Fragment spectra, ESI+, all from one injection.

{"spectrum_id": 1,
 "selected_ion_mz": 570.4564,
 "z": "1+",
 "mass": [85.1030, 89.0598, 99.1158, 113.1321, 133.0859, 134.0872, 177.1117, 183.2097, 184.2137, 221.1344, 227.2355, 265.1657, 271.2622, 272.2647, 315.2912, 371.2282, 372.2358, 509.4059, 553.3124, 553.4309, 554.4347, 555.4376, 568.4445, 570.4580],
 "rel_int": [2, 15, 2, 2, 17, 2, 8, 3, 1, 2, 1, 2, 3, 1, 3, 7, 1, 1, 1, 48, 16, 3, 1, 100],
 "ion": ["", "C4H9O2+", "", "C8H17+", "C6H13O3+", "", "C8H17O4+", "C13H27+", "", "", "", "", "C17H35O2+", "", "", "C16H35O9+", "", "", "", "C29H61O9+ (loss of NH3)", "", "", "", "C29H64NO9+ (precursor)"]}
Ion C29H64NO9+, likely [M+NH4]+ of C29H60O9; structure open. Class: Organooxygen compounds. Confidence 0.97. Retention 405 s.
Structure candidates for C29H60O9 [M+NH4]+, most likely first: 0.33 CCCCCCCCCCCCCOCCOCCOCCOCCOCCOCCOCCOCCO | 0.07 CC(C)CCCCCCCCCCOCCOCCOCCOCCOCCOCCOCCOCCO | 0.60 not listed

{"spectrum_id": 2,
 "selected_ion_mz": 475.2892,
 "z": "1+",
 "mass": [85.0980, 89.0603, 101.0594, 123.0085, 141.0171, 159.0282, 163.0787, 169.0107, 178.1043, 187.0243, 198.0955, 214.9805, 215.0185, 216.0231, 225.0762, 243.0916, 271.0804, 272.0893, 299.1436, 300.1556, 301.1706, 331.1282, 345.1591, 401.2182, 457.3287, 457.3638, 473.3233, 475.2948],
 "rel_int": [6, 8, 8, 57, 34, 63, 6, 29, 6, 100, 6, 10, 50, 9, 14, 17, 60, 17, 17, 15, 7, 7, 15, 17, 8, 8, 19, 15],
 "ion": ["", "C4H9O2+", "C5H9O2+", "", "", "C6H7O5+", "", "", "", "C7H7O6+", "", "", "C8H7O7+", "", "C11H13O5+", "", "", "C12H16O7+•", "", "C15H24O6+•", "", "", "", "C20H33O8+ (loss of C4H10O)", "", "", "", "C24H43O9+ (precursor)"]}
Ion C24H43O9+, likely [M+H]+ of C24H42O9; structure open. Class: Carboxylic acids and derivatives. Confidence 0.93. Retention 411 s.
Structure candidates for C24H42O9 [M+H]+, most likely first: 0.15 CCCCOC(=O)CC(C(=O)OCCCC)C(C(=O)OCCCC)C(O)C(=O)OCCCC (in silico) | 0.85 not listed

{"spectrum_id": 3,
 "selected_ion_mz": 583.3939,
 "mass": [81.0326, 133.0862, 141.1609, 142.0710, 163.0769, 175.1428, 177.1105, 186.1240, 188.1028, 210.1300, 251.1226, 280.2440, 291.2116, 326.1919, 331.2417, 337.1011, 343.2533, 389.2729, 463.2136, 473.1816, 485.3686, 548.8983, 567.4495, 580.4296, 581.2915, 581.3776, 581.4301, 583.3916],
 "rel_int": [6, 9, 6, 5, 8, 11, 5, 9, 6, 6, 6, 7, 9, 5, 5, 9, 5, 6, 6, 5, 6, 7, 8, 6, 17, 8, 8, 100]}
Unassigned. Retention 431 s.

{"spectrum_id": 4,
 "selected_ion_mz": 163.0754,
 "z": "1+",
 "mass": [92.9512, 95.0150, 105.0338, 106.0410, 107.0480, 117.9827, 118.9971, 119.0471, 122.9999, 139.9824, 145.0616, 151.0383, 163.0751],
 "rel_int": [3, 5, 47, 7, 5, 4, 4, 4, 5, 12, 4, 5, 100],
 "ion": ["", "", "C7H5O+ (loss of C3H6O)", "C7H6O+•", "", "", "", "", "", "", "", "", "C10H11O2+ (precursor)"]}
Ion C10H11O2+, likely [M+H]+ of C10H10O2; structure open. Confidence 0.92. Retention 774 s.
Structure candidates for C10H10O2 [M+H]+, most likely first: 0.36 Benzoylacetone, CC(=O)CC(=O)c1ccccc1 | 0.11 Allyl benzoate, C=CCOC(=O)c1ccccc1 | 0.11 2-(4H-pyran-2-yl)-4H-pyran, C1=COC(C2=CCC=CO2)=CC1 | 0.42 not listed

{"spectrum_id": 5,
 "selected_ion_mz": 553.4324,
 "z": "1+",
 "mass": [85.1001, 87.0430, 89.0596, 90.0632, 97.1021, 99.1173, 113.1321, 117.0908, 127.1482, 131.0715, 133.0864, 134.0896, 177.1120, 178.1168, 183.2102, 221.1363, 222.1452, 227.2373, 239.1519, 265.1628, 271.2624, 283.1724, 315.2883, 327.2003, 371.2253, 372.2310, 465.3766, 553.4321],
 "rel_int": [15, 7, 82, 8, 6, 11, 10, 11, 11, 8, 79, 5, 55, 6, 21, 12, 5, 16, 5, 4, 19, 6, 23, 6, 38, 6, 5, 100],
 "ion": ["", "", "C4H9O2+", "", "C7H13+", "C7H15+", "C8H17+", "C6H13O2+", "C9H19+", "", "C6H13O3+", "", "C8H17O4+", "", "C13H27+", "", "", "C15H31O+", "", "", "C17H35O2+", "", "C19H39O3+", "C14H31O8+", "C16H35O9+", "", "C25H53O7+ (loss of C4H8O2)", "C29H61O9+ (precursor)"]}
Ion C29H61O9+, likely [M+H]+ of C29H60O9; structure open. Class: Organooxygen compounds. Confidence 0.97. Retention 405 s.
Structure candidates for C29H60O9 [M+H]+, most likely first: 0.36 CCCCCCCCCCCCCOCCOCCOCCOCCOCCOCCOCCOCCO | 0.05 CC(C)CCCCCCCCCCOCCOCCOCCOCCOCCOCCOCCOCCO | 0.59 not listed

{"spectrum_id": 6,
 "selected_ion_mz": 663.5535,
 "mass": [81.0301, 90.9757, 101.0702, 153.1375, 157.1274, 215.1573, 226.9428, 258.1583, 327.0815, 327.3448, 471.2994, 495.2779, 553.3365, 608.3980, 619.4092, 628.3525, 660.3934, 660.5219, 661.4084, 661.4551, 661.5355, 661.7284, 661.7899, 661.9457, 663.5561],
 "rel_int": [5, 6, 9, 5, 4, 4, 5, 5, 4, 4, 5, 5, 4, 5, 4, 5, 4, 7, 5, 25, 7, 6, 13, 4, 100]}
No annotation. Retention 654 s.

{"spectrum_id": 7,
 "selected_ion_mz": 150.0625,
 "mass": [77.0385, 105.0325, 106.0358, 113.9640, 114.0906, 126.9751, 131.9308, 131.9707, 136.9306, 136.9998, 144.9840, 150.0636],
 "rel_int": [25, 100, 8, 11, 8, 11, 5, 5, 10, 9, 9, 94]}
No confident match or formula. Retention 730 s.

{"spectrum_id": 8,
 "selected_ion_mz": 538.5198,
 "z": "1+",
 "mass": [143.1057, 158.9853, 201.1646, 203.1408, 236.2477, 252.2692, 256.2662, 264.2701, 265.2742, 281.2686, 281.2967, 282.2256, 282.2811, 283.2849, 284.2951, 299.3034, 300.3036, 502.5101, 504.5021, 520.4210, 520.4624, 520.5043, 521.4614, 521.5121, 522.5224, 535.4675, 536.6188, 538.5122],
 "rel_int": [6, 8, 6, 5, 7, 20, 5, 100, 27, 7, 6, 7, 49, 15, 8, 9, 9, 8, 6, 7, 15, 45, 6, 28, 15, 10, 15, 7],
 "ion": ["C8H15O2+", "", "C15H21+", "", "", "C17H34N+", "", "", "", "", "", "", "", "", "C18H38NO+", "", "", "", "", "", "", "", "", "", "", "", "", ""]}
Head-group and chain ions give ceramide: Cer 18:1;O2/16:0, C34H67NO3, [M+H]+. Retention 595 s.

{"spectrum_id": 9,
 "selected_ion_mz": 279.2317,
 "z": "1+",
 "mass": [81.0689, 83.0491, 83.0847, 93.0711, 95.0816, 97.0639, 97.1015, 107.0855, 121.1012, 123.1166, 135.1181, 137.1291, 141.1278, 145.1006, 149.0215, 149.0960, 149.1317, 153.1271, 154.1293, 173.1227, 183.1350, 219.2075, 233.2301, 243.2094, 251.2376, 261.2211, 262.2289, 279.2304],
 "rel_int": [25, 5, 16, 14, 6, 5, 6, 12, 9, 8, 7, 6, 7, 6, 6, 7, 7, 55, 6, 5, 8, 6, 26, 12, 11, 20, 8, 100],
 "ion": ["C6H9+", "C5H7O+", "C6H11+", "", "", "C6H9O+", "C7H13+", "C8H11+", "C9H13+", "C9H15+", "", "", "C9H17O+", "C11H13+", "", "C10H13O+", "C11H17+", "C10H17O+", "", "", "", "", "", "C18H27+ (loss of 2 H2O)", "C17H31O+ (loss of CO)", "C18H29O+ (loss of H2O)", "C18H30O+•", "C18H31O2+ (precursor)"]}
Composition C18H31O2+; not identified further. Confidence 1.00. Retention 377 s.

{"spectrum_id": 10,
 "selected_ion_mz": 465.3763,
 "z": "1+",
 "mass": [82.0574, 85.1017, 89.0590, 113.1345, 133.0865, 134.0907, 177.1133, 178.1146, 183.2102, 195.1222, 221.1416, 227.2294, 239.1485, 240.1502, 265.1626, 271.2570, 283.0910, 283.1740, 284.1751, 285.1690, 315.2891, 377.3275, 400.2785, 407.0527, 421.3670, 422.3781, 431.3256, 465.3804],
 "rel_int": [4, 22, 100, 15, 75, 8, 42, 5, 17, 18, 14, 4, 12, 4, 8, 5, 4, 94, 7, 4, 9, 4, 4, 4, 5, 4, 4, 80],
 "ion": ["", "C6H13+", "", "", "", "", "", "", "C13H27+", "C8H19O5+", "", "", "C10H23O6+", "", "", "", "", "C12H27O7+", "", "", "C19H39O3+", "C21H45O5+ (loss of C4H8O2)", "", "", "", "", "", "C25H53O7+ (precursor)"]}
Ion C25H53O7+, likely [M+H]+ of C25H52O7; structure open. Confidence 0.97. Retention 408 s.
Structure candidates for C25H52O7 [M+H]+, most likely first: 0.34 CCCCCCCCCCCCCOCCOCCOCCOCCOCCOCCO | 0.13 CC(C)CCCCCCCCCCOCCOCCOCCOCCOCCOCCO | 0.53 not listed

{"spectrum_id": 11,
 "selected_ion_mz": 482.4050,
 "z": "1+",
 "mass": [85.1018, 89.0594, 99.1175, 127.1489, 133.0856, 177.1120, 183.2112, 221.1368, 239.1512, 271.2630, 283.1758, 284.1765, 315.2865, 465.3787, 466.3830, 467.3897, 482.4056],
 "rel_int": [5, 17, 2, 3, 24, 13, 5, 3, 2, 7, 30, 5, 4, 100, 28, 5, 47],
 "ion": ["C6H13+", "", "", "", "", "", "C13H27+", "", "", "", "C12H27O7+", "", "", "C25H53O7+ (loss of NH3)", "", "", "C25H56NO7+ (precursor)"]}
Ion C25H56NO7+, likely [M+NH4]+ of C25H52O7; structure open. Class: Organooxygen compounds. Confidence 0.90. Retention 407 s.
Structure candidates for C25H52O7 [M+NH4]+, most likely first: 0.33 CCCCCCCCCCCCCOCCOCCOCCOCCOCCOCCO | 0.15 CC(C)CCCCCCCCCCOCCOCCOCCOCCOCCOCCO | 0.52 not listed

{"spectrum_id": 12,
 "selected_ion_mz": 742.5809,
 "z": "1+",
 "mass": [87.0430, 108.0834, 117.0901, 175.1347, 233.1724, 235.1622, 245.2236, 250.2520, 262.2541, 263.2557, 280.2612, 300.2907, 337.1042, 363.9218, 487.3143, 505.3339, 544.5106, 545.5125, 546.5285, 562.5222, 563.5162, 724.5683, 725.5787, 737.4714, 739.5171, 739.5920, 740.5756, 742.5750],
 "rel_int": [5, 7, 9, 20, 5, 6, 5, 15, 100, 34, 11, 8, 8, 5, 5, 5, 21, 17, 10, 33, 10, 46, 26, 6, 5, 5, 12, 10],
 "ion": ["", "", "C6H13O2+", "C12H17N+•", "", "", "", "C17H32N+", "C18H32N+", "", "", "C18H38NO2+", "", "", "", "", "C36H66NO2+", "C33H69O5+", "", "C36H68NO3+", "C40H67O+", "C42H78NO8+ (loss of H2O)", "C42H79NO8+•", "", "", "", "", "C42H80NO9+ (precursor)"]}
Ion C42H80NO9+, likely [M+H]+ of C42H79NO9; structure open. Class: Sphingolipids. Confidence 0.97. Retention 542 s.

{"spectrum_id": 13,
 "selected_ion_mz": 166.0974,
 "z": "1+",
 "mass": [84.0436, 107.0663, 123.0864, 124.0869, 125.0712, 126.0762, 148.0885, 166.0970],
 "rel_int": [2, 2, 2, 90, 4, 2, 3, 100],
 "ion": ["", "", "", "C6H10N3+ (loss of C2H2O)", "C6H9N2O+ (loss of C2H3N)", "", "", "C8H12N3O+ (precursor)"]}
Ion C8H12N3O+, likely [M+H]+ of C8H11N3O; structure open. Class: Organonitrogen compounds. Confidence 0.98. Retention 660 s.
Structure candidates for C8H11N3O [M+H]+, most likely first: 0.05 N-(4,6-dimethylpyrimidin-2-yl)acetamide, CC(=O)Nc1nc(C)cc(C)n1 | 0.05 N-(2,5-dimethylpyrimidin-4-yl)acetamide, CC(=O)Nc1nc(C)ncc1C (in silico) | 0.90 not listed

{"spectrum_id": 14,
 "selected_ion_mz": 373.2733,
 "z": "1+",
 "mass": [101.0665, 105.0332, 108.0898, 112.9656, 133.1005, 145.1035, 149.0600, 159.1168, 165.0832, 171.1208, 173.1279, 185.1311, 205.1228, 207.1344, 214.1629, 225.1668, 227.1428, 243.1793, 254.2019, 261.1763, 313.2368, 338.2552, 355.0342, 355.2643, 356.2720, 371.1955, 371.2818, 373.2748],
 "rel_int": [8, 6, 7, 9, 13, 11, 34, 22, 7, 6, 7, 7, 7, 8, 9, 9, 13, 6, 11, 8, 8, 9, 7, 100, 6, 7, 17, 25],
 "ion": ["", "C7H5O+", "", "", "C10H13+", "", "C9H9O2+", "C12H15+", "", "", "", "", "C13H17O2+", "", "", "", "C16H19O+", "", "C19H26+•", "", "", "", "", "C24H35O2+ (loss of H2O)", "", "", "", "C24H37O3+ (precursor)"]}
Composition C24H37O3+; not identified further. Class: Steroids and steroid derivatives. Confidence 0.99. Retention 565 s.

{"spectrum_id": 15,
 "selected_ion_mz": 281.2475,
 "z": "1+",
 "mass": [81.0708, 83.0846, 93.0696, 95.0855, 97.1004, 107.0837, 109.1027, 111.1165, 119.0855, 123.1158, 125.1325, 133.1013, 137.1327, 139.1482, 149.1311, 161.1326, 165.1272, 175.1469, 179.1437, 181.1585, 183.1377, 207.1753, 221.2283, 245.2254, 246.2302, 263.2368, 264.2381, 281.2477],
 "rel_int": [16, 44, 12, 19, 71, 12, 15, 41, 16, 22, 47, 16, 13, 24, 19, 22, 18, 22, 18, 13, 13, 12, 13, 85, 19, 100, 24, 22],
 "ion": ["C6H9+", "C6H11+", "C7H9+", "C7H11+", "C7H13+", "", "", "C8H15+", "C9H11+", "", "C9H17+", "C10H13+", "C10H17+", "C10H19+", "", "", "C11H17O+", "", "C12H19O+", "C12H21O+", "C11H19O2+ (loss of C7H14)", "C14H23O+ (loss of C4H10O)", "", "C18H29+ (loss of 2 H2O)", "", "C18H31O+ (loss of H2O)", "", "C18H33O2+ (precursor)"]}
Composition C18H33O2+; not identified further. Class: Fatty Acyls. Confidence 1.00. Retention 433 s.

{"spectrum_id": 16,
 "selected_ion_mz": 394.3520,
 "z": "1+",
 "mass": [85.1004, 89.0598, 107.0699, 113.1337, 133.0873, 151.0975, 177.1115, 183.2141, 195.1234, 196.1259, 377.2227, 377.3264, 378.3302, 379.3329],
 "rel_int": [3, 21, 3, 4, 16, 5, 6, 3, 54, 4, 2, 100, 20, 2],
 "ion": ["", "", "", "", "", "", "", "", "C8H19O5+", "", "", "C21H45O5+ (loss of NH3)", "", ""]}
Ion C21H48NO5+, likely [M+NH4]+ of C21H44O5; structure open. Class: Organooxygen compounds. Confidence 0.92. Retention 409 s.
Structure candidates for C21H44O5 [M+NH4]+, most likely first: 0.26 2-[2-[2-(2-tridecoxyethoxy)ethoxy]ethoxy]ethanol, CCCCCCCCCCCCCOCCOCCOCCOCCO | 0.03 2-[2-[2-[2-(11-methyldodecoxy)ethoxy]ethoxy]ethoxy]ethanol, CC(C)CCCCCCCCCCOCCOCCOCCOCCO | 0.71 not listed

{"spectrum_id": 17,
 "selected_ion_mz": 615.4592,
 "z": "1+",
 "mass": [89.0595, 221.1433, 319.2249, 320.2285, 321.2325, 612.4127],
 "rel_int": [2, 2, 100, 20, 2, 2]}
Composition C36H64NaO6+; not identified further. Class: Fatty Acyls. Confidence 0.96. Retention 377 s.

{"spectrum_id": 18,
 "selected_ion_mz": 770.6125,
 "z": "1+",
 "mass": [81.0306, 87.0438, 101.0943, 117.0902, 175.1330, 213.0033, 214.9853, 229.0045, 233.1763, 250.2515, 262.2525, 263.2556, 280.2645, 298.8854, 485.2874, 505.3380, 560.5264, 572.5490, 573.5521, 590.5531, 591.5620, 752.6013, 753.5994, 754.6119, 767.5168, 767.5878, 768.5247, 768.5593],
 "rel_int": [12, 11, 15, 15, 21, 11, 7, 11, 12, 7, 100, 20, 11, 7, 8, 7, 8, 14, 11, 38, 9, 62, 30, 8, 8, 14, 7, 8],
 "ion": ["", "C4H7O2+", "", "C6H13O2+", "C9H19O3+", "C8H5O7+", "", "", "C15H23NO+•", "C17H32N+", "C18H32N+", "", "C18H34NO+", "", "", "C26H49O9+", "C33H70NO5+", "", "", "C38H72NO3+", "", "C44H82NO8+ (loss of H2O)", "", "", "", "", "", ""]}
Ion C44H84NO9+, likely [M+H]+ of C44H83NO9; structure open. Class: Sphingolipids. Confidence 0.94. Retention 580 s.

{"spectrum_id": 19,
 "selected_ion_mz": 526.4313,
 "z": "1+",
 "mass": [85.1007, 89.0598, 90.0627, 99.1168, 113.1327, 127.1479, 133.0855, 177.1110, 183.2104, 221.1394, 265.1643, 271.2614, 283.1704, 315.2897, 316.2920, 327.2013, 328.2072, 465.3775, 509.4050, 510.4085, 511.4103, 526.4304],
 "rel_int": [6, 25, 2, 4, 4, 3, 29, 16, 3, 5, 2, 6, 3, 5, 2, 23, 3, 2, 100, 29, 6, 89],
 "ion": ["C6H13+", "", "", "C7H15+", "", "", "", "", "", "", "", "", "", "", "", "C14H31O8+", "", "", "C27H57O8+ (loss of NH3)", "", "", "C27H60NO8+ (precursor)"]}
Ion C27H60NO8+, likely [M+NH4]+ of C27H56O8; structure open. Class: Organooxygen compounds. Confidence 0.92. Retention 401 s.
Structure candidates for C27H56O8 [M+NH4]+, most likely first: 0.23 CCCCCCCCCCCCCOCCOCCOCCOCCOCCOCCOCCO | 0.16 CC(C)CCCCCCCCCCOCCOCCOCCOCCOCCOCCOCCO | 0.61 not listed

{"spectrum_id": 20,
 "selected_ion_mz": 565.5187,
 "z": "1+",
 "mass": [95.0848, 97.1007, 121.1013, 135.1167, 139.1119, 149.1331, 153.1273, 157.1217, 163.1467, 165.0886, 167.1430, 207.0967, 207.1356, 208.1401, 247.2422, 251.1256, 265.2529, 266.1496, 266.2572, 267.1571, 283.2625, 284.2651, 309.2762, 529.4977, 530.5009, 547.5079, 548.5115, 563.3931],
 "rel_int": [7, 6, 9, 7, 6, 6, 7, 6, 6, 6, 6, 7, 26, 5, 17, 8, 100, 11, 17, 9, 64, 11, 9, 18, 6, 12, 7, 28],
 "ion": ["C7H11+", "C7H13+", "C9H13+", "C10H15+", "C9H15O+", "C11H17+", "C10H17O+", "C9H17O2+", "", "", "C11H19O+", "", "", "", "C18H31+", "", "C18H33O+", "", "", "", "C18H35O2+", "", "", "C36H65O2+ (loss of 2 H2O)", "", "C36H67O3+ (loss of H2O)", "", ""]}
Composition C36H69O4+; not identified further. Class: Fatty Acyls. Confidence 1.00. Retention 459 s.

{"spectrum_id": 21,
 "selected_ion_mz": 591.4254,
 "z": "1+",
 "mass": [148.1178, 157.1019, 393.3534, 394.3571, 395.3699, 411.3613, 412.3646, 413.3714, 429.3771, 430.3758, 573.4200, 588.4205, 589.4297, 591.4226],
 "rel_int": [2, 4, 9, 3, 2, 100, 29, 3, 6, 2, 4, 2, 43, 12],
 "ion": ["", "C12H13+", "C29H45+", "", "", "C29H47O+", "", "", "", "", "", "", "", "C35H59O7+ (precursor)"]}
Ion C35H59O7+, likely [M+H]+ of C35H58O7; structure open. Confidence 0.92. Retention 427 s.
Structure candidates for C35H58O7 [M+H]+, most likely first: 0.47 CCC(CCC(C)C1CCC2C3C(=O)C=C4CC(OC5OC(CO)C(O)C(O)C5O)CCC4(C)C3CCC12C)C(C)C | 0.53 not listed

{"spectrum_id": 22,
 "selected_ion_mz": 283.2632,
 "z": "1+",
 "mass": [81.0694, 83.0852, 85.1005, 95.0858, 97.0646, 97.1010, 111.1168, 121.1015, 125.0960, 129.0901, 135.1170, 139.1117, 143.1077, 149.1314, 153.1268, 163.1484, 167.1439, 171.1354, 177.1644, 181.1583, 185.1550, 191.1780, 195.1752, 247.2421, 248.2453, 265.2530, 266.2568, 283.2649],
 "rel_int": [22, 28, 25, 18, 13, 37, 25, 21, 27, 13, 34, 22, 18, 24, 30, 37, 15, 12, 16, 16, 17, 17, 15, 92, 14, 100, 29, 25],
 "ion": ["C6H9+", "C6H11+", "C6H13+", "C7H11+", "C6H9O+", "C7H13+", "C8H15+", "C9H13+", "C8H13O+", "C7H13O2+", "C10H15+", "C9H15O+", "", "", "C10H17O+", "", "C11H19O+", "", "", "C12H21O+", "", "", "C13H23O+ (loss of C5H12O)", "C18H31+ (loss of 2 H2O)", "", "C18H33O+ (loss of H2O)", "", "C18H35O2+ (precursor)"]}
Composition C18H35O2+; not identified further. Confidence 1.00. Retention 383 s.

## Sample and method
Source: Homo sapiens
MS platform: maXis
Study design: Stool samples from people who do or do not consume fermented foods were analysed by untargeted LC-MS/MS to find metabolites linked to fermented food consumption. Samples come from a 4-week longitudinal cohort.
Sample: material: feces
Project: Danone fermentation study
MassIVE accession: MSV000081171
